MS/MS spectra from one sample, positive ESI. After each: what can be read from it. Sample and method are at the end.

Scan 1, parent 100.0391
strong (>30%): 72.044 [C3H6NO+ loss of CO] 100.039 [C4H6NO2+ precursor]
medium (5-30%): 55.018 [C3H3O+ loss of CH3NO] 55.054 56.050 [C3H6N+ loss of CO2] 72.081 82.029 [C4H4NO+ loss of H2O] 82.065
weak (<5%): 54.034 57.070 58.065 83.013
Ion formula C4H6NO2+; adduct and structure open. Estimated probability 1.00. It comes off at 1 s.

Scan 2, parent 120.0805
strong (>30%): 74.060 103.054 [C8H7+ loss of NH3] 120.081 [C8H10N+ precursor]
medium (5-30%): 56.050 [C3H6N+ loss of C5H4] 91.054 [C7H7+ loss of CH3N] 93.070 [C7H9+ loss of HCN] 102.055
weak (<5%): 53.039 57.034 60.045 65.039 84.044 92.049 92.057 95.049 118.065
Ion formula C8H10N+; adduct and structure open. Estimated probability 1.00. It comes off at 2 s.

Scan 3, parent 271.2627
strong (>30%): 57.070 [C4H9+] 271.263 [C17H35O2+ precursor]
medium (5-30%): 55.055 [C4H7+] 67.054 [C5H7+] 69.070 [C5H9+] 71.086 [C5H11+] 81.070 [C6H9+] 83.085 [C6H11+] 85.101 [C6H13+] 93.070 [C7H9+] 95.085 [C7H11+] 97.101 [C7H13+] 103.075 [C5H11O2+] 117.091 [C6H13O2+] 253.195
weak (<5%): 59.049 [C3H7O+] 71.049 [C4H7O+] 73.065 [C4H9O+] 79.054 [C6H7+] 89.060 97.065 [C6H9O+] 105.070 107.085 [C8H11+] 109.065 109.101 [C8H13+] 121.101 [C9H13+] 135.117 [C10H15+] 145.101
C17H35O2+; most likely C17H34O2 as [M+H]+. No structure assigned. Likely class: Fatty Acyls. Estimated probability 0.97. It comes off at 3 s.
Possible structures for C17H34O2 [M+H]+ (probability): Methyl hexadecanoate, CCCCCCCCCCCCCCCC(=O)OC, p=19%; other, p=81%

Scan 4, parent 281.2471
strong (>30%): 55.055 [C4H7+] 57.070 [C4H9+] 67.054 [C5H7+] 69.070 [C5H9+] 81.070 [C6H9+] 83.085 [C6H11+] 93.070 [C7H9+] 95.085 [C7H11+] 97.101 [C7H13+] 109.101 [C8H13+] 133.101 [C10H13+] 245.226 [C18H29+ loss of 2 H2O] 263.237 [C18H31O+ loss of H2O]
medium (5-30%): 71.085 [C5H11+] 79.054 [C6H7+] 91.054 [C7H7+] 97.065 [C6H9O+] 105.070 [C8H9+] 107.085 [C8H11+] 111.117 [C8H15+] 119.085 [C9H11+] 121.101 [C9H13+] 123.117 [C9H15+] 135.117 [C10H15+] 147.117 [C11H15+] 149.132 [C11H17+] 161.132 175.148
Ion formula C18H33O2+; adduct and structure open. Likely class: Fatty Acyls. Estimated probability 1.00. It comes off at 4 s.

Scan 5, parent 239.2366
strong (>30%): 57.070 [C4H9+] 67.054 [C5H7+] 71.085 [C5H11+] 81.070 [C6H9+] 95.085 [C7H11+]
medium (5-30%): 55.055 [C4H7+] 61.011 63.007 69.070 [C5H9+] 79.054 [C6H7+] 83.085 [C6H11+] 84.044 85.101 [C6H13+] 93.070 [C7H9+] 97.101 [C7H13+] 105.070 109.101 [C8H13+] 123.117 [C9H15+] 133.101 177.012 179.006
weak (<5%): 53.002 70.065 71.049 [C4H7O+] 85.065 [C5H9O+] 91.054 107.085 [C8H11+] 119.085
Ion formula C16H31O+; adduct and structure open. Likely class: Fatty Acyls. Estimated probability 1.00. It comes off at 4 s.

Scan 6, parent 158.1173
strong (>30%): 56.050 [C3H6N+] 70.065 [C4H8N+ loss of C4H8O2] 86.096 [C5H12N+ loss of C3H4O2] 112.076 [C6H10NO+ loss of C2H6O] 112.112 [C7H14N+ loss of CH2O2] 158.117 [C8H16NO2+ precursor]
medium (5-30%): 55.054 [C4H7+] 67.054 [C5H7+ loss of C3H9NO2] 69.070 [C5H9+ loss of C3H7NO2] 74.024 [C2H4NO2+ loss of C6H12] 74.060 [C3H8NO+ loss of C5H8O] 84.044 [C4H6NO+ loss of C4H10O] 84.081 [C5H10N+ loss of C3H6O2] 95.049 [C6H7O+ loss of C2H9NO] 95.085 [C7H11+ loss of CH5NO2] 98.060 [C5H8NO+ loss of C3H8O] 99.044 [C5H7O2+ loss of C3H9N] 102.055 [C4H8NO2+ loss of C4H8] 106.992 113.035 113.059 [C6H9O2+ loss of C2H7N] 116.070 [C5H10NO2+ loss of C3H6] 125.002 130.065 130.086 [C6H12NO2+ loss of C2H4] 130.123 [C7H16NO+ loss of CO] 140.070
weak (<5%): 71.049 [C4H7O+ loss of C4H9NO]
Ion formula C8H16NO2+; adduct and structure open. Estimated probability 1.00. It comes off at 4 s.

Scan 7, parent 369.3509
strong (>30%): 81.070 [C6H9+] 95.085 [C7H11+] 109.101 [C8H13+] 147.117 [C11H15+] 161.132 [C12H17+] 369.351 [C27H45+ precursor]
medium (5-30%): 55.054 [C4H7+] 57.070 [C4H9+] 67.054 [C5H7+] 69.070 [C5H9+] 71.085 [C5H11+] 79.054 [C6H7+] 83.085 [C6H11+] 91.054 [C7H7+] 93.070 [C7H9+] 97.101 [C7H13+] 105.070 [C8H9+] 107.085 [C8H11+] 119.085 [C9H11+] 121.101 [C9H13+] 123.117 [C9H15+] 133.101 [C10H13+] 135.117 [C10H15+] 149.132 [C11H17+] 175.148 [C13H19+] 189.164 [C14H21+] 215.179 [C16H23+] 243.210 [C18H27+]
Ion formula C27H45+; adduct and structure open. Likely class: Steroids and steroid derivatives. Estimated probability 1.00. It comes off at 4 s.

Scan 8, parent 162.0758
strong (>30%): 84.044 [C4H6NO+ loss of C2H6O3] 116.070 [C5H10NO2+ loss of CH2O2]
medium (5-30%): 56.050 [C3H6N+] 74.060 88.039 91.054 98.060 [C5H8NO+ loss of CH2O2 + H2O] 102.055 [C4H8NO2+ loss of C2H4O2] 105.070 106.065 116.049 118.065 120.081 130.050 [C5H8NO3+ loss of CH4O] 134.060 144.044 145.049 162.076 [C6H12NO4+ precursor]
weak (<5%): 58.065 69.057 70.065 79.054 99.044 [C5H7O2+ loss of CH5NO2] 100.076 107.049 117.054 134.096 144.065 [C6H10NO3+ loss of H2O]
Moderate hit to Glutamic acid gamma methyl ester, NC(CCC(=O)OC)C(=O)O; C6H11NO4 as [M+H]+. The formula is firmer than the structure. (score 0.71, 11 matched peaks). It comes off at 4 s.

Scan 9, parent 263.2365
strong (>30%): 67.054 [C5H7+] 81.070 [C6H9+] 95.085 [C7H11+] 109.101 [C8H13+] 245.226 [C18H29+ loss of H2O] 263.237 [C18H31O+ precursor]
medium (5-30%): 55.054 [C4H7+] 57.070 [C4H9+] 69.070 [C5H9+] 79.054 [C6H7+] 83.085 [C6H11+] 91.054 [C7H7+] 93.070 [C7H9+] 97.065 [C6H9O+] 105.070 [C8H9+] 107.085 [C8H11+] 119.085 [C9H11+] 121.101 [C9H13+] 123.117 [C9H15+] 133.101 [C10H13+] 135.117 [C10H15+] 137.132 [C10H17+] 147.117 [C11H15+] 149.132 [C11H17+] 161.132 [C12H17+] 163.148 [C12H19+] 175.148 [C13H19+ loss of C5H12O] 189.164 [C14H21+ loss of C4H10O]
Ion formula C18H31O+; adduct and structure open. Likely class: Fatty Acyls. Estimated probability 1.00. It comes off at 5 s.

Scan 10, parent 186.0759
strong (>30%): 70.065 [C4H8N+] 72.081 [C4H10N+] 84.044 [C4H6NO+] 84.081 [C5H10N+] 99.055 126.055 [C6H8NO2+ loss of C2H4O2] 140.143 141.065 144.065 [C6H10NO3+ loss of C2H2O] 169.060
medium (5-30%): 55.054 [C4H7+] 56.050 [C3H6N+] 57.070 [C4H9+] 60.045 [C2H6NO+] 69.070 [C5H9+] 75.055 85.028 [C4H5O2+] 86.096 [C5H12N+ loss of C3O4] 96.044 [C5H6NO+ loss of C3H6O3] 98.060 [C5H8NO+ loss of C3H4O3] 112.075 [C6H10NO+ loss of C2H2O3] 113.071 114.055 [C5H8NO2+ loss of C3H4O2] 138.055 [C7H8NO2+ loss of CH4O2] 140.070 [C7H10NO2+ loss of CH2O2] 140.107 168.065 [C8H10NO3+ loss of H2O] 186.075 [C8H12NO4+ precursor]
Ion formula C8H12NO4+; adduct and structure open. Estimated probability 1.00. It comes off at 5 s.
Possible structures (probability): CC(=O)NC1C2OCC(O2)C(O)C1O as [M+H-H2O]+, p=8%; N-Acetyl-D-Mannosamine, CC(=O)NC(C=O)C(O)C(O)C(O)CO as [M+H-2H2O]+, p=3%; other, p=89%

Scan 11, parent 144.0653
strong (>30%): 70.065 [C4H8N+ loss of C2H2O3] 98.060 [C5H8NO+ loss of CH2O2] 98.096
medium (5-30%): 55.055 [C4H7+ loss of C2H3NO3] 56.050 [C3H6N+ loss of C3H4O3] 72.081 [C4H10N+ loss of C2O3] 84.044 [C4H6NO+ loss of C2H4O2] 144.065 [C6H10NO3+ precursor]
weak (<5%): 69.070 74.060 81.070 83.049 84.081 85.028 88.039 [C3H6NO2+ loss of C3H4O] 102.055 116.070 117.070 126.055
Ion formula C6H10NO3+; adduct and structure open. Estimated probability 0.95. It comes off at 5 s.

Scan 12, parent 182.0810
strong (>30%): 91.054 [C7H7+ loss of C2H5NO3] 119.049 [C8H7O+ loss of CH5NO2] 123.044 [C7H7O2+ loss of C2H5NO] 136.075 [C8H10NO+ loss of CH2O2] 165.054 [C9H9O3+ loss of NH3]
medium (5-30%): 55.054 [C4H7+] 70.065 [C4H8N+] 80.049 [C5H6N+] 82.065 [C5H8N+] 84.044 [C4H6NO+ loss of C5H6O2] 94.065 [C6H8N+ loss of C3H4O3] 95.049 [C6H7O+ loss of C3H5NO2] 95.060 109.076 111.091 137.060 [C8H9O2+ loss of CH3NO] 137.071 140.034 [C6H6NO3+ loss of C3H6] 140.071 [C7H10NO2+ loss of C2H2O] 147.044 [C9H7O2+ loss of H2O + NH3] 154.086 [C8H12NO2+ loss of CO] 154.097 182.080 [C9H12NO3+ precursor]
weak (<5%): 56.050 [C3H6N+] 81.070 [C6H9+] 84.081 [C5H10N+ loss of C4H2O3] 122.059 [C7H8NO+ loss of C2H4O2] 165.066
Ion formula C9H12NO3+; adduct and structure open. Likely class: Carboxylic acids and derivatives. Estimated probability 1.00. It comes off at 6 s.

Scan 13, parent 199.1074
strong (>30%): 55.054 [C4H7+] 57.070 [C4H9+] 67.054 [C5H7+] 69.070 [C5H9+] 70.065 [C4H8N+] 72.081 [C4H10N+] 74.096 [C4H12N+] 79.054 [C6H7+] 81.070 [C6H9+] 83.085 [C6H11+] 84.044 [C4H6NO+] 84.081 [C5H10N+] 86.096 [C5H12N+] 93.070 [C7H9+] 95.085 [C7H11+] 97.065 [C6H9O+] 107.085 [C8H11+ loss of CH4N2O3] 125.071 [C6H9N2O+ loss of C3H6O2] 153.102 [C8H13N2O+ loss of CH2O2] 181.097 [C9H13N2O2+ loss of H2O] 199.107 [C9H15N2O3+ precursor]
medium (5-30%): 71.049 [C4H7O+] 82.065 [C5H8N+] 83.049 [C5H7O+] 97.101 [C7H13+] 98.060 [C5H8NO+] 121.101 154.086 [C8H12NO2+ loss of CH3NO]
Ion formula C9H15N2O3+; adduct and structure open. Estimated probability 0.99. It comes off at 6 s.

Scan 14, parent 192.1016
strong (>30%): 120.081 [C8H10N+ loss of C3H4O2] 146.060 [C9H8NO+ loss of C2H6O] 146.096 [C10H12N+ loss of CH2O2]
medium (5-30%): 79.054 [C6H7+] 91.054 [C7H7+] 103.054 [C8H7+ loss of C3H7NO2] 105.070 [C8H9+ loss of C3H5NO2] 107.049 118.065 [C8H8N+ loss of C3H6O2] 121.064 129.070 [C10H9+ loss of CH5NO2] 164.082 192.100 [C11H14NO2+ precursor]
weak (<5%): 58.065 72.081 82.065 93.070 [C7H9+ loss of C4H5NO2] 117.057 131.049 131.073 136.075 150.055 164.034 164.107 174.018 174.054 174.091 [C11H12NO+ loss of H2O] 174.112
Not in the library, but it fragments like 2-Hydroxy-N-phenylpropanamide (CC(O)C(=O)Nc1ccccc1) offset by +26.0157 = +C2H2. 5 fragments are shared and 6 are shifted. Formula C11H13NO2, [M+H]+. The scaffold is a hypothesis. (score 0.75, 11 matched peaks). It comes off at 6 s.

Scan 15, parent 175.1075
strong (>30%): 58.065 [C3H8N+] 72.081 [C4H10N+] 84.081 [C5H10N+ loss of C2H5NO3] 91.054 100.076 [C5H10NO+ loss of C2H5NO2] 105.070 112.076 [C6H10NO+ loss of CH5NO2] 119.086 130.065 130.086 [C6H12NO2+ loss of CH3NO] 158.117 175.108 [C7H15N2O3+ precursor]
medium (5-30%): 55.055 [C4H7+] 56.050 [C3H6N+] 60.045 [C2H6NO+] 70.065 [C4H8N+] 84.044 [C4H6NO+ loss of C3H9NO2] 86.060 [C4H8NO+ loss of C3H7NO2] 86.096 [C5H12N+ loss of C2H3NO3] 88.021 98.060 [C5H8NO+ loss of C2H7NO2] 98.096 [C6H12N+ loss of CH3NO3] 102.091 [C5H12NO+ loss of C2H3NO2] 132.044 133.101 157.096 [C7H13N2O2+ loss of H2O] 158.060 158.081 [C7H12NO3+ loss of NH3]
C7H15N2O3+; most likely C7H14N2O3 as [M+H]+. No structure assigned. Estimated probability 0.71. It comes off at 7 s.
Possible structures for C7H14N2O3 [M+H]+ (probability): Theanine, CCNC(=O)CCC(N)C(=O)O, p=8%; N-Alpha-Acetyl-Ornithine, CC(=O)NC(CCCN)C(=O)O, p=6%; other, p=86%

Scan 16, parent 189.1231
strong (>30%): 72.081 [C4H10N+] 86.096 [C5H12N+] 189.124 [C8H17N2O3+ precursor]
medium (5-30%): 55.054 [C4H7+] 58.065 [C3H8N+] 70.065 [C4H8N+] 74.060 [C3H8NO+] 79.054 [C6H7+] 81.070 [C6H9+] 84.044 [C4H6NO+] 84.081 [C5H10N+] 86.060 [C4H8NO+] 91.054 [C7H7+ loss of CH10N2O3] 98.060 [C5H8NO+ loss of C3H9NO2] 100.075 [C5H10NO+ loss of C3H7NO2] 105.070 112.075 [C6H10NO+ loss of C2H7NO2] 114.091 [C6H12NO+ loss of C2H5NO2] 118.086 [C5H12NO2+ loss of C3H5NO] 119.085 120.081 126.091 [C7H12NO+ loss of CH5NO2] 133.101 143.117 [C7H15N2O+ loss of CH2O2] 144.081 171.113 [C8H15N2O2+ loss of H2O] 172.097 [C8H14NO3+ loss of NH3] 172.133
C8H17N2O3+; most likely C8H16N2O3 as [M+H]+. No structure assigned. Estimated probability 0.92. It comes off at 7 s.

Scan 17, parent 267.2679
strong (>30%): 55.054 [C4H7+] 57.070 [C4H9+] 67.054 [C5H7+] 69.070 [C5H9+] 71.086 [C5H11+] 81.070 [C6H9+] 83.085 [C6H11+] 95.085 [C7H11+] 109.101 [C8H13+]
medium (5-30%): 71.049 [C4H7O+] 79.054 [C6H7+] 85.065 [C5H9O+] 85.101 [C6H13+] 91.054 93.070 [C7H9+] 95.049 97.065 [C6H9O+] 97.101 [C7H13+] 105.070 107.085 [C8H11+] 109.065 111.117 [C8H15+] 119.085 121.101 [C9H13+] 123.117 [C9H15+] 135.117 [C10H15+] 249.185 267.267 [C18H35O+ precursor]
Ion formula C18H35O+; adduct and structure open. Estimated probability 1.00. It comes off at 7 s.

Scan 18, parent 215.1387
strong (>30%): 55.054 [C4H7+] 57.070 [C4H9+] 67.054 [C5H7+] 69.070 [C5H9+] 70.065 [C4H8N+] 72.081 [C4H10N+] 74.060 [C3H8NO+] 81.070 [C6H9+] 84.044 [C4H6NO+] 84.081 [C5H10N+] 86.060 [C4H8NO+] 86.096 [C5H12N+] 91.054 [C7H7+] 95.085 [C7H11+] 98.060 [C5H8NO+] 105.070 [C8H9+] 169.097 [C8H13N2O2+ loss of C2H6O] 169.134 [C9H17N2O+ loss of CH2O2] 215.140 [C10H19N2O3+ precursor]
medium (5-30%): 56.050 [C3H6N+] 71.049 [C4H7O+] 93.070 [C7H9+] 98.096 [C6H12N+] 119.085 [C9H11+ loss of CH8N2O3] 133.101 141.102 [C7H13N2O+ loss of C3H6O2] 145.101 197.092
C10H19N2O3+; most likely C10H18N2O3 as [M+H]+. No structure assigned. Estimated probability 0.81. It comes off at 7 s.

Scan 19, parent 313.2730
strong (>30%): 55.055 [C4H7+] 57.070 [C4H9+] 67.054 [C5H7+] 69.070 [C5H9+] 71.086 [C5H11+] 81.070 [C6H9+] 83.085 [C6H11+] 95.085 [C7H11+] 313.275 [C19H37O3+ precursor]
medium (5-30%): 57.034 [C3H5O+] 71.049 [C4H7O+] 79.054 [C6H7+] 85.065 [C5H9O+] 85.101 [C6H13+] 86.096 91.054 [C7H7+] 93.070 [C7H9+] 97.101 [C7H13+] 105.070 [C8H9+] 107.086 [C8H11+] 109.101 [C8H13+] 111.117 [C8H15+] 119.085 [C9H11+] 123.117 [C9H15+] 131.086 [C10H11+] 133.101 [C10H13+] 135.117 [C10H15+] 239.238
Formula only (level 4): ion C19H37O3+; adduct uncertain. It comes off at 7 s.

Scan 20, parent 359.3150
strong (>30%): 57.070 [C4H9+] 67.054 [C5H7+] 71.086 [C5H11+] 81.070 [C6H9+] 85.101 [C6H13+] 95.085 [C7H11+] 109.101 [C8H13+] 341.305 [C21H41O3+ loss of H2O]
medium (5-30%): 55.055 [C4H7+] 57.034 [C3H5O+] 69.070 [C5H9+] 83.085 [C6H11+] 91.054 [C7H7+] 93.070 [C7H9+] 97.101 [C7H13+] 105.070 [C8H9+] 107.085 [C8H11+] 111.117 [C8H15+] 123.116 [C9H15+] 137.132 [C10H17+] 267.268 [C18H35O+ loss of C3H8O3] 285.280 [C18H37O2+ loss of C3H6O2] 341.175
weak (<5%): 145.100 323.236 341.211 341.246 341.259
C21H43O4+; most likely C21H42O4 as [M+H]+. No structure assigned. Likely class: Glycerolipids. Estimated probability 0.98. It comes off at 8 s.

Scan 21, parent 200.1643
strong (>30%): 69.070 [C5H9+] 84.044 [C4H6NO+] 86.096 [C5H12N+] 154.159 [C10H20N+ loss of CH2O2] 155.081 200.164 [C11H22NO2+ precursor]
medium (5-30%): 55.055 [C4H7+] 56.050 [C3H6N+] 57.070 [C4H9+] 58.065 [C3H8N+] 60.045 [C2H6NO+] 67.054 [C5H7+] 70.065 [C4H8N+] 71.085 [C5H11+] 72.081 [C4H10N+] 82.065 [C5H8N+] 84.081 [C5H10N+] 88.039 [C3H6NO2+] 98.060 [C5H8NO+] 98.096 [C6H12N+] 112.076 [C6H10NO+ loss of C5H12O] 127.086 140.034 154.086 154.122 [C9H16NO+ loss of C2H6O] 155.117 158.044 183.076
Ion formula C11H22NO2+; adduct and structure open. Estimated probability 0.99. It comes off at 8 s.

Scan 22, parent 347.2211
strong (>30%): 311.200 [C21H27O2+ loss of 2 H2O] 329.210 [C21H29O3+ loss of H2O] 347.220 [C21H31O4+ precursor]
medium (5-30%): 67.054 [C5H7+] 79.054 [C6H7+] 81.070 [C6H9+] 85.065 [C5H9O+] 91.054 [C7H7+] 93.070 [C7H9+] 95.085 [C7H11+] 105.069 [C8H9+] 107.085 [C8H11+] 109.101 [C8H13+] 119.085 [C9H11+] 121.101 [C9H13+] 131.085 [C10H11+] 133.101 [C10H13+] 143.085 [C11H11+] 145.101 [C11H13+] 155.085 157.101 [C12H13+] 159.117 [C12H15+] 169.101 175.111 183.116 [C14H15+] 269.189 [C19H25O+ loss of C2H6O3] 287.200 [C19H27O2+ loss of C2H4O2] 293.190 [C21H25O+ loss of 3 H2O]
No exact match. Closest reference: Alfaxalone, CC(=O)C1CCC2C3CCC4CC(O)CCC4(C)C3C(=O)CC12C ([M+H]+ 333.2424), shifted by +13.9793 (+O -H2). (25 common, 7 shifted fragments) Likely C21H30O4, observed as [M+H]+. The scaffold is a hypothesis. It comes off at 9 s.

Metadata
Species: Mus musculus
Acquired on: Q Exactive
Study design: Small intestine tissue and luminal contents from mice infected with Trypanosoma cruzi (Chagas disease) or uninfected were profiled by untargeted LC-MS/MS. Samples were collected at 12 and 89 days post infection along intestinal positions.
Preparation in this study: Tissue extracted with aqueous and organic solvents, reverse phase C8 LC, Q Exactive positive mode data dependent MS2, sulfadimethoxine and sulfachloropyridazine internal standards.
Distance from anus: 50 cm
Setting: duodenum
Health: healthy
Treatment: uninfected control
Method: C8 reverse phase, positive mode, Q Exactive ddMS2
Material: small intestine tissue
Time: 12 days post infection
Data set: Mice GIMap Small-Intestine Positive
Repository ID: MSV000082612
